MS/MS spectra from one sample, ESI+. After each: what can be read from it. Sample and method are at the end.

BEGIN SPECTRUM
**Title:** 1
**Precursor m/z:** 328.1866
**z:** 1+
#1 86.0972  999 (C5H12N+)
#2 116.0712  470 (C5H10NO2+)
#3 70.0661  237 (C4H8N+)
#4 311.1614  199 (C15H23N2O5+ loss of NH3)
#5 185.1292  68 (C9H17N2O2+)
#6 100.0401  50 (C4H6NO2+)
#7 98.9849  41
#8 152.0710  41 (C8H10NO2+)
#9 198.0762  40
#10 169.0764  40
#11 170.0815  40
#12 229.1553  39
#13 89.0605  35
#14 213.1242  34
#15 84.0817  30
END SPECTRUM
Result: Likely formula C15H25N3O5 ([M+H]+, ion C15H26N3O5+). Elutes at 671 s.

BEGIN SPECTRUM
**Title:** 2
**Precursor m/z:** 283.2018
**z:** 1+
#1 82.0659  999 (C5H8N+)
#2 84.0815  958 (C5H10N+)
#3 237.1968  537 (C14H25N2O+ loss of CH2O2)
#4 219.1862  336 (C14H23N2+ loss of CH2O2 + H2O)
#5 130.0868  278 (C6H12NO2+)
#6 283.2022  205 (precursor)
#7 89.0605  141
#8 142.0690  104
#9 154.1231  103 (C9H16NO+)
#10 61.0116  83
#11 156.1388  73 (C9H18NO+)
#12 219.0512  66
#13 152.0460  64
#14 98.0607  63 (C5H8NO+)
#15 202.1597  59 (C14H20N+ loss of CH7NO3)
#16 168.1388  48 (C10H18NO+)
#17 133.0864  41
#18 190.0728  34
#19 81.0708  30
END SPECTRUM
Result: Composition C15H27N2O3+; not identified further. Class: Carboxylic acids and derivatives. Elutes at 671 s.

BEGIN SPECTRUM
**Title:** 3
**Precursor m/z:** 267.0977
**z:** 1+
#1 221.0926  999 (C11H13N2O3+ loss of CH2O2)
#2 210.0767  943 (C10H12NO4+ loss of C2H3NO)
#3 182.0818  804 (C9H12NO3+ loss of C3H3NO2)
#4 267.0981  322 (precursor)
END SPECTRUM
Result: Likely formula C12H14N2O5 ([M+H]+, ion C12H15N2O5+). Class: Carboxylic acids and derivatives. Elutes at 672 s.
Structure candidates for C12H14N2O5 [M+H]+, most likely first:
- O=C(O)CCCc1ccc(C(=O)NCC(=O)O)nc1 (in silico) 0.19
- other 0.81

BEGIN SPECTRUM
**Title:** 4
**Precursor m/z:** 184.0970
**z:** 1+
#1 124.0762  999 (C7H10NO+ loss of C2H4O2)
#2 184.0974  890 (precursor)
#3 166.0865  301 (C9H12NO2+ loss of H2O)
#4 138.0917  264 (C8H12NO+ loss of CH2O2)
#5 110.0607  142 (C6H8NO+ loss of C3H6O2)
#6 122.0970  61 (C8H12N+ loss of CH2O3)
#7 95.0863  56 (C7H11+ loss of C2H3NO3)
#8 123.0810  48 (C8H11O+ loss of CH3NO2)
#9 96.0815  35
END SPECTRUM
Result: Likely formula C9H13NO3 ([M+H]+, ion C9H14NO3+). Elutes at 672 s.
Structure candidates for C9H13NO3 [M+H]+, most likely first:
- CC1(C)OC(=O)C2C(=O)NCCC21 0.07
- O=C(O)CC12CCCN1C(=O)CC2 (in silico) 0.04
- other 0.89

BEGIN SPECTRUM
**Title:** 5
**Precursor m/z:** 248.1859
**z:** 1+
#1 135.1171  999 (C10H15+)
#2 195.1384  202 (C12H19O2+ loss of 2 H2O + NH3)
#3 177.1277  138 (C12H17O+ loss of H9NO3)
#4 133.1017  80 (C10H13+)
#5 149.1328  54 (C11H17+ loss of CH9NO4)
#6 213.1490  36
END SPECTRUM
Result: Composition C12H26NO4+; not identified further. Elutes at 672 s.

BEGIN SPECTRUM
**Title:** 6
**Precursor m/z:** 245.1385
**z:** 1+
#1 121.1015  999 (C9H13+)
#2 191.1069  274 (C12H15O2+ loss of 3 H2O)
#3 163.1119  224 (C11H15O+ loss of CH6O4)
#4 181.1226  117 (C11H17O2+ loss of CH2O2 + H2O)
#5 209.1177  57 (C12H17O3+ loss of 2 H2O)
#6 119.0861  49 (C9H11+)
#7 149.0964  48 (C10H13O+ loss of C2H8O4)
#8 227.1281  48 (C12H19O4+ loss of H2O)
#9 145.1015  33
#10 135.1171  30
END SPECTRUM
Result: Likely formula C12H20O5 ([M+H]+, ion C12H21O5+). Elutes at 673 s.

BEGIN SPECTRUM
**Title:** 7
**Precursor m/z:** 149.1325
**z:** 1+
#1 149.1330  999 (precursor)
#2 93.0706  666 (C7H9+ loss of C4H8)
#3 107.0862  422 (C8H11+ loss of C3H6)
#4 81.0707  345 (C6H9+ loss of C5H8)
#5 121.1017  325 (C9H13+ loss of C2H4)
#6 131.0496  317
#7 79.0551  282 (C6H7+ loss of C5H10)
#8 103.0549  198
#9 67.0552  142 (C5H7+ loss of C6H10)
#10 73.0657  111
#11 91.0550  94 (C7H7+ loss of C4H10)
#12 131.0860  89
#13 104.0533  84
#14 105.0704  81 (C8H9+ loss of C3H8)
#15 69.0708  72 (C5H9+ loss of C6H8)
#16 59.0502  57
#17 133.0322  52
#18 121.0290  50
#19 56.0505  47
#20 107.0501  42
#21 95.0863  41 (C7H11+ loss of C4H6)
#22 121.0654  39
#23 83.0863  28 (C6H11+ loss of C5H6)
#24 95.0500  28
#25 87.0450  22
#26 55.0551  22
#27 102.0556  21
#28 108.0814  21
END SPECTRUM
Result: Composition C11H17+; not identified further. Elutes at 673 s.

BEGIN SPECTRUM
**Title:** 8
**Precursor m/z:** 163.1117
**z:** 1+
#1 163.1121  999 (precursor)
#2 135.1173  388 (C10H15+ loss of CO)
#3 119.0861  311 (C9H11+ loss of C2H4O)
#4 93.0706  208 (C7H9+ loss of C4H6O)
#5 145.1017  166 (C11H13+ loss of H2O)
#6 107.0862  164 (C8H11+ loss of C3H4O)
#7 79.0551  164 (C6H7+ loss of C5H8O)
#8 121.1017  103 (C9H13+ loss of C2H2O)
#9 81.0707  68 (C6H9+ loss of C5H6O)
#10 91.0550  62 (C7H7+ loss of C4H8O)
#11 89.0605  58
#12 117.0704  54 (C9H9+ loss of C2H6O)
#13 67.0552  45 (C5H7+ loss of C6H8O)
#14 57.0709  35 (C4H9+)
#15 121.0653  27 (C8H9O+ loss of C3H6)
#16 105.0706  25 (C8H9+ loss of C3H6O)
#17 55.0552  23 (C4H7+)
#18 135.0815  19 (C9H11O+ loss of C2H4)
#19 97.0655  19 (C6H9O+ loss of C5H6)
#20 83.0500  18 (C5H7O+ loss of C6H8)
#21 136.1207  13
#22 107.0502  12
#23 101.0968  12
#24 145.0655  12
END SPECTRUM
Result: Composition C11H15O+; not identified further. May be an in-source fragment of scan 6. Elutes at 674 s.

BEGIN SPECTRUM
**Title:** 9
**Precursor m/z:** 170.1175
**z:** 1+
#1 97.1018  999 (C7H13+ loss of C2H3NO2)
#2 107.0861  906 (C8H11+ loss of CH5NO2)
#3 125.0965  898 (C8H13O+ loss of CH3NO)
#4 170.1180  642 (precursor)
#5 83.0863  560 (C6H11+ loss of C3H5NO2)
#6 124.1126  503 (C8H14N+ loss of CH2O2)
#7 135.0808  434 (C9H11O+ loss of H2O + NH3)
#8 142.1231  361 (C8H16NO+ loss of CO)
#9 79.0550  326 (C6H7+ loss of C3H9NO2)
#10 55.0552  240 (C4H7+)
#11 152.1073  220 (C9H14NO+ loss of H2O)
#12 93.0706  218 (C7H9+ loss of C2H7NO2)
#13 153.0914  215 (C9H13O2+ loss of NH3)
#14 67.0552  210 (C5H7+)
#15 81.0707  157 (C6H9+ loss of C3H7NO2)
#16 109.1018  131 (C8H13+ loss of CH3NO2)
#17 100.1127  112 (C6H14N+ loss of C3H2O2)
#18 86.0608  102 (C4H8NO+ loss of C5H8O)
#19 69.0707  90 (C5H9+)
#20 69.0344  87 (C4H5O+)
#21 111.0446  74 (C6H7O2+ loss of C3H9N)
#22 57.0709  72 (C4H9+)
#23 111.0810  72 (C7H11O+ loss of C2H5NO)
#24 112.0479  69
#25 110.0687  65
#26 100.0764  53 (C5H10NO+ loss of C4H6O)
#27 109.0655  48 (C7H9O+ loss of C2H7NO)
#28 108.0894  47
#29 124.0844  44
#30 128.0793  41
#31 91.0549  38
#32 83.0500  36
#33 117.0704  35
#34 58.0661  32
#35 55.0189  31
#36 126.1001  31
END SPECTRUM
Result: Composition C9H16NO2+; not identified further. Elutes at 674 s.

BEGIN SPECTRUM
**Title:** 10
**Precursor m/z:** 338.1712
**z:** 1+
#1 191.1184  999 (C11H15N2O+)
#2 254.1506  134 (C12H20N3O3+ loss of C4H4O2)
#3 296.1615  115 (C14H22N3O4+ loss of C2H2O)
#4 278.1509  74 (C14H20N3O3+ loss of C2H4O2)
#5 148.0761  61 (C9H10NO+)
#6 236.1077  52
#7 233.1293  40
#8 236.1399  33
END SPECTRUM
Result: Composition C16H24N3O5+; not identified further. Class: Carboxylic acids and derivatives. Elutes at 674 s.

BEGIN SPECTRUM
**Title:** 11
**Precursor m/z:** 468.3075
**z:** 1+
#1 156.0772  999 (C6H10N3O2+)
#2 110.0719  534 (C5H8N3+)
#3 468.3088  442 (precursor)
#4 450.2974  68 (C24H40N3O5+ loss of H2O)
#5 422.3033  58 (C23H40N3O4+ loss of CH2O2)
#6 350.2088  58 (C18H28N3O4+)
#7 296.1979  51 (C15H26N3O3+)
#8 282.1822  51 (C14H24N3O3+)
#9 124.0399  41 (C6H6NO2+)
#10 86.0972  38
#11 225.1101  33
END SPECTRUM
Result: Likely formula C24H41N3O6 ([M+H]+, ion C24H42N3O6+). Class: Carboxylic acids and derivatives. Elutes at 675 s.

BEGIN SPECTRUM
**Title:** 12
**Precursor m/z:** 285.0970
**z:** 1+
#1 161.0602  999 (C10H9O2+)
#2 179.0709  231 (C10H11O3+)
#3 203.0710  189 (C12H11O3+ loss of CH6O4)
#4 175.0760  103 (C11H11O2+)
#5 221.0816  94 (C12H13O4+ loss of CH2O2 + H2O)
#6 257.0928  32
END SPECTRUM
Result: Composition C13H17O7+; not identified further. Elutes at 675 s.

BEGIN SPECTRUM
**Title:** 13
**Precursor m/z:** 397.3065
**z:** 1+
#1 379.2964  999 (C22H39N2O3+ loss of H2O)
#2 361.2858  727 (C22H37N2O2+ loss of 2 H2O)
#3 72.0816  477 (C4H10N+)
#4 344.2592  440 (C22H34NO2+ loss of 2 H2O + NH3)
#5 290.2123  201
#6 362.2680  181
#7 192.1025  162 (C11H14NO2+)
#8 234.1493  118
#9 284.0961  114
#10 397.3101  114 (precursor)
#11 273.1856  107
#12 245.1908  86
#13 255.1749  80
#14 151.0757  76 (C9H11O2+)
#15 227.1799  74
#16 114.0668  73
#17 308.2227  72 (C18H30NO3+ loss of C4H11NO)
#18 70.0660  66 (C4H8N+)
#19 81.0707  65 (C6H9+)
#20 123.1174  55 (C9H15+)
#21 163.0758  53 (C10H11O2+)
#22 109.1018  44 (C8H13+)
#23 240.1059  42
#24 380.3005  42
#25 84.0816  39
#26 89.1081  38
#27 95.0862  35
#28 67.0552  33
#29 203.1071  31
END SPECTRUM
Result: Likely formula C22H40N2O4 ([M+H]+, ion C22H41N2O4+). Elutes at 676 s.

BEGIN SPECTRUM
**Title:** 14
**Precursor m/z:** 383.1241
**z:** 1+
#1 146.0603  999 (C9H8NO+)
#2 174.0554  491 (C10H8NO2+)
#3 192.0659  281 (C10H10NO3+)
END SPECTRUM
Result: Composition C20H19N2O6+; not identified further. Class: Indoles and derivatives. Elutes at 677 s.

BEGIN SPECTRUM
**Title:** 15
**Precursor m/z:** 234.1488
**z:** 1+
#1 234.1494  999 (precursor)
#2 216.1390  282 (C14H18NO+ loss of H2O)
#3 192.1389  261 (C12H18NO+ loss of C2H2O)
#4 176.1076  236 (C11H14NO+ loss of C3H6O)
#5 148.0761  195 (C9H10NO+ loss of C5H10O)
#6 153.0915  119 (C9H13O2+ loss of C5H7N)
#7 141.0914  97 (C8H13O2+ loss of C6H7N)
#8 142.0949  57
#9 181.0865  50
#10 59.0501  47 (C3H7O+)
#11 55.0552  45 (C4H7+)
#12 192.1027  42 (C11H14NO2+ loss of C3H6)
#13 201.1157  40 (C13H15NO+•)
#14 188.1076  36 (C12H14NO+ loss of C2H6O)
#15 190.1231  33 (C12H16NO+ loss of C2H4O)
#16 199.0971  30
#17 150.0917  27 (C9H12NO+ loss of C5H8O)
#18 164.1075  26 (C10H14NO+ loss of C4H6O)
#19 137.0839  25
#20 125.0965  24 (C8H13O+)
#21 107.0862  22 (C8H11+)
#22 97.0654  21 (C6H9O+)
#23 147.0685  21
#24 217.1075  20
#25 162.0914  19 (C10H12NO+ loss of C4H8O)
#26 163.0994  18
#27 86.0972  17 (C5H12N+)
#28 95.0862  17 (C7H11+)
#29 204.1024  17 (C12H14NO2+ loss of C2H6)
#30 173.0822  16
#31 139.0757  15 (C8H11O2+ loss of C6H9N)
#32 178.1231  15 (C11H16NO+ loss of C3H4O)
#33 69.0709  14 (C5H9+)
#34 121.1016  14 (C9H13+)
#35 133.1013  13 (C10H13+)
#36 111.0809  13 (C7H11O+)
END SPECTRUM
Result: Composition C14H20NO2+; not identified further. Elutes at 679 s.

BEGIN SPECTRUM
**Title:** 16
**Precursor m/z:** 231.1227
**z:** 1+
#1 135.1172  999 (C10H15+ loss of CH4O5)
#2 121.1017  296 (C9H13+)
#3 167.1072  246 (C10H15O2+ loss of CH2O2 + H2O)
#4 149.0966  176 (C10H13O+ loss of CH6O4)
#5 195.1389  155
#6 177.1280  153
#7 133.1017  135 (C10H13+ loss of CH6O5)
#8 107.0862  91 (C8H11+)
#9 149.1330  89
#10 93.0706  85 (C7H9+)
#11 131.0860  78 (C10H11+)
#12 195.1024  78 (C11H15O3+ loss of 2 H2O)
#13 185.1179  78 (C10H17O3+ loss of CH2O2)
#14 139.1122  71 (C9H15O+ loss of C2H4O4)
#15 177.0918  61 (C11H13O2+ loss of 3 H2O)
#16 81.0707  51 (C6H9+)
#17 79.0550  50 (C6H7+)
#18 125.0602  47 (C7H9O2+)
#19 159.1172  42
#20 67.0551  38
#21 97.0655  38
#22 95.0863  37
#23 139.0759  33
#24 86.0972  31
#25 213.1487  30
END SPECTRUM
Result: Likely formula C11H18O5 ([M+H]+, ion C11H19O5+). Elutes at 680 s.

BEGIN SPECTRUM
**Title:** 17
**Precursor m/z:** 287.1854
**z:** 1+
#1 269.1755  999 (C15H25O4+ loss of H2O)
#2 197.1178  466 (C11H17O3+ loss of C4H10O2)
#3 233.1542  306 (C15H21O2+ loss of 3 H2O)
#4 179.1072  279
#5 193.1231  182 (C12H17O2+ loss of C3H10O3)
#6 100.0764  177
#7 95.0863  170 (C7H11+)
#8 251.1648  169 (C15H23O3+ loss of 2 H2O)
#9 205.1594  154 (C14H21O+ loss of CH6O4)
#10 81.0707  135 (C6H9+)
#11 173.1330  118 (C13H17+)
#12 133.1017  116 (C10H13+)
#13 195.1387  110 (C12H19O2+ loss of C3H8O3)
#14 135.0810  107 (C9H11O+)
#15 107.0862  107 (C8H11+)
#16 109.1018  96 (C8H13+)
#17 215.1436  95 (C15H19O+ loss of H8O4)
#18 93.0706  93 (C7H9+)
#19 127.0759  84 (C7H11O2+)
#20 193.0617  77
#21 187.1488  76 (C14H19+)
#22 175.1123  76 (C12H15O+)
#23 191.1437  74 (C13H19O+ loss of C2H8O4)
#24 109.0654  73 (C7H9O+)
#25 119.0861  71 (C9H11+)
#26 159.1172  70 (C12H15+)
#27 170.0816  69
#28 145.1017  64 (C11H13+)
#29 177.1279  62 (C12H17O+)
#30 147.1173  60 (C11H15+)
#31 149.1329  60 (C11H17+)
#32 105.0705  59 (C8H9+)
#33 270.2437  56
#34 203.1438  56 (C14H19O+ loss of CH8O4)
#35 135.1173  53 (C10H15+)
#36 223.1693  51
END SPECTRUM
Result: Likely formula C15H26O5 ([M+H]+, ion C15H27O5+). Elutes at 680 s.

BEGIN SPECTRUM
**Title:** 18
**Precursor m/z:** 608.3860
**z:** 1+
#1 89.0605  999 (C4H9O2+)
#2 133.0864  492 (C6H13O3+)
#3 87.0449  121 (C4H7O2+)
#4 177.1128  67 (C8H17O4+)
#5 86.0973  57
#6 70.0661  38
#7 120.0814  36
#8 131.0709  30
END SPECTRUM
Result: Composition C26H58NO14+; not identified further. Class: Organooxygen compounds. Elutes at 680 s.

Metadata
Source: Mus musculus
Instrument: Q-Exactive
Study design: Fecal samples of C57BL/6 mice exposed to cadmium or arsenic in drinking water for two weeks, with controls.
This injection: time: 2 weeks exposure; medium: drinking water; method: nanoLC Q-Exactive positive DDA; strain: C57BL/6; material: feces
Title: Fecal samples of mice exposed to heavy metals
